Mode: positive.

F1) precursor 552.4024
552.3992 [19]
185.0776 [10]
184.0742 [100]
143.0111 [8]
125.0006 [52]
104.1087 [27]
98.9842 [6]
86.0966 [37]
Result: [M+H]+ of LPC 20:0, C28H58NO7P (rule-based lipid annotation). RT 214 s.
Peak formulas, by exact mass: 552.3992 = precursor; 143.0111 = C2H8O5P+; 104.1087 = C5H14NO+; 98.9842 = H4O4P+; 86.0966 = C5H12N+

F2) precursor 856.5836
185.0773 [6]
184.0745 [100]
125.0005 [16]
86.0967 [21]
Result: Lipid: PC 42:9 (C50H82NO8P, [M+H]+). RT 316 s.
Peak formulas, by exact mass: 86.0967 = C5H12N+

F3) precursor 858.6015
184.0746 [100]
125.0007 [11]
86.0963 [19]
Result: Lipid: PC 42:8 (C50H84NO8P, [M+H]+). RT 334 s.
Peak formulas, by exact mass: 86.0963 = C5H12N+

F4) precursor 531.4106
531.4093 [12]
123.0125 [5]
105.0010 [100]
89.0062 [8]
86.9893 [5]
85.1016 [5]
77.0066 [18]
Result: C30H59O5S+; most likely C30H58O5S as [M+H]+. No structure assigned. RT 330 s.
Structure candidates for C30H58O5S [M+H]+, most likely first: Didodecyl 3,3'-sulphinylbispropionate, CCCCCCCCCCCCOC(=O)CC[S+]([O-])CCC(=O)OCCCCCCCCCCCC 0.30; CCCCCCCCCCCCOC(=O)CCSCCC(=O)OCCCCCCC(O)CCCCC 0.04; CCCCCCCCCCCCOC(=O)CCSCC(O)C(=O)OCCCCCCCCCCCC 0.03; CCCCCCCCCCCCOC(=O)CCSCCC(=O)OCCCCCCCCCCCCO (in silico) 0.03; something else 0.60
Peak formulas, by exact mass: 531.4093 = precursor; 123.0125 = C3H7O3S+; 105.0010 = C3H5O2S+; 89.0062 = C3H5OS+; 86.9893 = C3H3OS+; 85.1016 = C6H13+; 77.0066 = C2H5OS+

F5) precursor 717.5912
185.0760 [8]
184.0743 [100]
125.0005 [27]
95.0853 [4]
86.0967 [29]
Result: SM 35:1;O2, C40H81N2O6P, [M+H]+; sphingomyelin by its class-specific fragments. RT 319 s.
Peak formulas, by exact mass: 95.0853 = C7H11+; 86.0967 = C5H12N+

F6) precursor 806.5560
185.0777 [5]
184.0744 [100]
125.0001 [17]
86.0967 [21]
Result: The ion is C42H81NO11P+. RT 297 s.
Peak formulas, by exact mass: 86.0967 = C5H12N+

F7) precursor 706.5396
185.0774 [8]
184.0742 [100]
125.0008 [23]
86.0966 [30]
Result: Fragments are those of a phosphatidylcholine. Mass fits PC 30:0, C38H76NO8P, as [M+H]+. RT 326 s.
Peak formulas, by exact mass: 86.0966 = C5H12N+

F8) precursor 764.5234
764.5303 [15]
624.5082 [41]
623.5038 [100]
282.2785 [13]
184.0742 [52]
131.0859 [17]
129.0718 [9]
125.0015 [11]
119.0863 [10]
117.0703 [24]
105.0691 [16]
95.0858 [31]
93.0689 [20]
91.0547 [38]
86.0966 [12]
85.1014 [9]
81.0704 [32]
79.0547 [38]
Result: The ion is C43H75NO8P+. Likely class: Glycerophospholipids. RT 328 s.
Peak formulas, by exact mass: 764.5303 = precursor; 623.5038 = C41H67O4+; 282.2785 = C18H36NO+; 131.0859 = C10H11+; 129.0718 = C10H9+; 119.0863 = C9H11+; 117.0703 = C9H9+; 105.0691 = C8H9+; 95.0858 = C7H11+; 93.0689 = C7H9+; 91.0547 = C7H7+; 86.0966 = C5H12N+; 85.1014 = C6H13+; 81.0704 = C6H9+; 79.0547 = C6H7+

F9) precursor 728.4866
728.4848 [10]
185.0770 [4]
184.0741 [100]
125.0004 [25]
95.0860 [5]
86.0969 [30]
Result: Not annotated. RT 241 s.

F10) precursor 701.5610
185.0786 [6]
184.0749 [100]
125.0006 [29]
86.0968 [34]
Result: SM 34:2;O2, C39H77N2O6P, [M+H]+; sphingomyelin by its class-specific fragments. Sum composition; the individual chains are not resolved. RT 278 s.
Peak formulas, by exact mass: 86.0968 = C5H12N+

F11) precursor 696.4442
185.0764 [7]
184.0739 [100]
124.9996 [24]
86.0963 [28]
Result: Unknown. RT 202 s.

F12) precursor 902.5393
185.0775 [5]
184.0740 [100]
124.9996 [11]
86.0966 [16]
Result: Not annotated. RT 220 s.

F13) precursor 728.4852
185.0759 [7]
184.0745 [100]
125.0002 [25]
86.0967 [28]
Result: Unassigned. RT 238 s.

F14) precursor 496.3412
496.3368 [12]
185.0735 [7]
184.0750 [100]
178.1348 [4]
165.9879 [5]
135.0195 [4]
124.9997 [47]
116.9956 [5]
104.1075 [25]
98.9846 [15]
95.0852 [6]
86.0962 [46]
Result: Level 3: LPC 16:0 | C24H50NO7P | [M+H]+. RT 206 s.
Peak formulas, by exact mass: 496.3368 = precursor; 135.0195 = C4H8O3P+; 104.1075 = C5H14NO+; 98.9846 = H4O4P+; 95.0852 = C7H11+; 86.0962 = C5H12N+

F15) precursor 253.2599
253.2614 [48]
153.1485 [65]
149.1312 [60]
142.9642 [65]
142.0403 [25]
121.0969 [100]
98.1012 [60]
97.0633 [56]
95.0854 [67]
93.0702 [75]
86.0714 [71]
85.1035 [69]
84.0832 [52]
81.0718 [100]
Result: No confident match or formula. RT 257 s.

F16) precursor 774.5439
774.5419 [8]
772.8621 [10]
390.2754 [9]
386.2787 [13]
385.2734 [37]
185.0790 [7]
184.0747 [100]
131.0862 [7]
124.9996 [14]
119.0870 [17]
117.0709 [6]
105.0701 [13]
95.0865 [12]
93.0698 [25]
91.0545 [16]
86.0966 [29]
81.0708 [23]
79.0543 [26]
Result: The ion is C45H77NO7P+. RT 345 s.
Peak formulas, by exact mass: 774.5419 = precursor; 131.0862 = C10H11+; 119.0870 = C9H11+; 117.0709 = C9H9+; 105.0701 = C8H9+; 95.0865 = C7H11+; 93.0698 = C7H9+; 91.0545 = C7H7+; 86.0966 = C5H12N+; 81.0708 = C6H9+; 79.0543 = C6H7+

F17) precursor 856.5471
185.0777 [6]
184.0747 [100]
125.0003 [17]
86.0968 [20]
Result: Unassigned. RT 271 s.

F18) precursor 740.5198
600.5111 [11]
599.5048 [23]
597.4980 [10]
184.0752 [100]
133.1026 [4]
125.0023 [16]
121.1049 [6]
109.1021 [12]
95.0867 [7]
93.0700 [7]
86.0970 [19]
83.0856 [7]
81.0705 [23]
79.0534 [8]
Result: The ion is C41H75NO8P+. RT 323 s.
Peak formulas, by exact mass: 599.5048 = C39H67O4+; 133.1026 = C10H13+; 109.1021 = C8H13+; 95.0867 = C7H11+; 93.0700 = C7H9+; 86.0970 = C5H12N+; 83.0856 = C6H11+; 81.0705 = C6H9+; 79.0534 = C6H7+

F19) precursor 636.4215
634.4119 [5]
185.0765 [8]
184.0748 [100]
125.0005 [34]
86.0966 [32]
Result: The ion is C32H63NO9P+. RT 207 s.
Peak formulas, by exact mass: 86.0966 = C5H12N+

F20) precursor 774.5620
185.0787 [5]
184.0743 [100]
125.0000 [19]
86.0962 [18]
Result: The ion is C42H81NO9P+. RT 268 s.
Peak formulas, by exact mass: 86.0962 = C5H12N+

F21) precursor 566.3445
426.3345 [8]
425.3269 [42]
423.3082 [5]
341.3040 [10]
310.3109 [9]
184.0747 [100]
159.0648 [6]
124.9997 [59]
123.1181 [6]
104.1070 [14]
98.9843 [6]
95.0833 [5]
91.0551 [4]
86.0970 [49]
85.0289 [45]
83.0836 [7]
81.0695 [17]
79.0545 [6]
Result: The ion is C27H53NO9P+. RT 198 s.
Peak formulas, by exact mass: 426.3345 = C21H49NO5P+; 425.3269 = C25H45O5+; 341.3040 = C21H41O3+; 310.3109 = C20H40NO+; 159.0648 = C7H11O4+; 123.1181 = C9H15+; 104.1070 = C5H14NO+; 98.9843 = H4O4P+; 91.0551 = C7H7+; 86.0970 = C5H12N+; 85.0289 = C4H5O2+; 81.0695 = C6H9+; 79.0545 = C6H7+

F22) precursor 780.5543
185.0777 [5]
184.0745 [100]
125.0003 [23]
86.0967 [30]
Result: PC 36:5, C44H78NO8P, [M+H]+; phosphatidylcholine by its class-specific fragments. RT 305 s.
Peak formulas, by exact mass: 86.0967 = C5H12N+

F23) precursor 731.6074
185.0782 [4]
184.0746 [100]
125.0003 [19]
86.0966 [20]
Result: Level 3: SM 36:1;O2 | C41H83N2O6P | [M+H]+. RT 340 s.
Peak formulas, by exact mass: 86.0966 = C5H12N+

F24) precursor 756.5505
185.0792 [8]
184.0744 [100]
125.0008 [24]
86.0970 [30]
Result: Lipid: PC 34:3 (C42H78NO8P, [M+H]+). RT 328 s.
Peak formulas, by exact mass: 86.0970 = C5H12N+

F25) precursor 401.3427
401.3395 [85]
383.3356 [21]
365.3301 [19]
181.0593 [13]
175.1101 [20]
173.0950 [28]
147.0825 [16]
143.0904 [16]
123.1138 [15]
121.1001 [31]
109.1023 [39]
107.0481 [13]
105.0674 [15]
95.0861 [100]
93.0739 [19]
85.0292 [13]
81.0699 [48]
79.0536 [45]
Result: Ion formula probably C27H45O2+. RT 260 s.
Peak formulas, by exact mass: 401.3395 = precursor; 383.3356 = C27H43O+; 175.1101 = C12H15O+; 173.0950 = C12H13O+; 147.0825 = C10H11O+; 121.1001 = C9H13+; 109.1023 = C8H13+; 107.0481 = C7H7O+; 95.0861 = C7H11+; 85.0292 = C4H5O2+; 81.0699 = C6H9+; 79.0536 = C6H7+

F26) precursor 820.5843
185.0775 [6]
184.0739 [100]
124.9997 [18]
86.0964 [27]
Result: The ion is C47H83NO8P+. RT 335 s.
Peak formulas, by exact mass: 86.0964 = C5H12N+

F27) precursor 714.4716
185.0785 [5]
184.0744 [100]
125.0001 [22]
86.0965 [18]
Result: The ion is C38H69NO9P+. RT 233 s.
Peak formulas, by exact mass: 86.0965 = C5H12N+

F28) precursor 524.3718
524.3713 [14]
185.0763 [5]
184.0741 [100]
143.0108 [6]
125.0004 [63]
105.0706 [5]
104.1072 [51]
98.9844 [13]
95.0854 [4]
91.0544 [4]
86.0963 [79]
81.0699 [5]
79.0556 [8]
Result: LPC 18:0, C26H54NO7P, [M+H]+; lysophosphatidylcholine by its class-specific fragments. RT 210 s.
Peak formulas, by exact mass: 524.3713 = precursor; 143.0108 = C2H8O5P+; 105.0706 = C8H9+; 104.1072 = C5H14NO+; 98.9844 = H4O4P+; 95.0854 = C7H11+; 91.0544 = C7H7+; 86.0963 = C5H12N+; 81.0699 = C6H9+; 79.0556 = C6H7+

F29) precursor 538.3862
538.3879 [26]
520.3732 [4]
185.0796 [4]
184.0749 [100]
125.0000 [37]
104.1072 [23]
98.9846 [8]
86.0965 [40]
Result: Lipid: LPC 19:0 (C27H56NO7P, [M+H]+). The spectrum gives chain length, not branching or attachment site. RT 202 s.
Peak formulas, by exact mass: 538.3879 = precursor; 520.3732 = C27H55NO6P+; 104.1072 = C5H14NO+; 98.9846 = H4O4P+; 86.0965 = C5H12N+

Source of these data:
MS platform: maXis
Study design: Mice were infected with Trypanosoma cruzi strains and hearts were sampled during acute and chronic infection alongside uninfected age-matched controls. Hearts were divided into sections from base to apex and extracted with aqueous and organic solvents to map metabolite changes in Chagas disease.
Run type: pooled QC
Dataset: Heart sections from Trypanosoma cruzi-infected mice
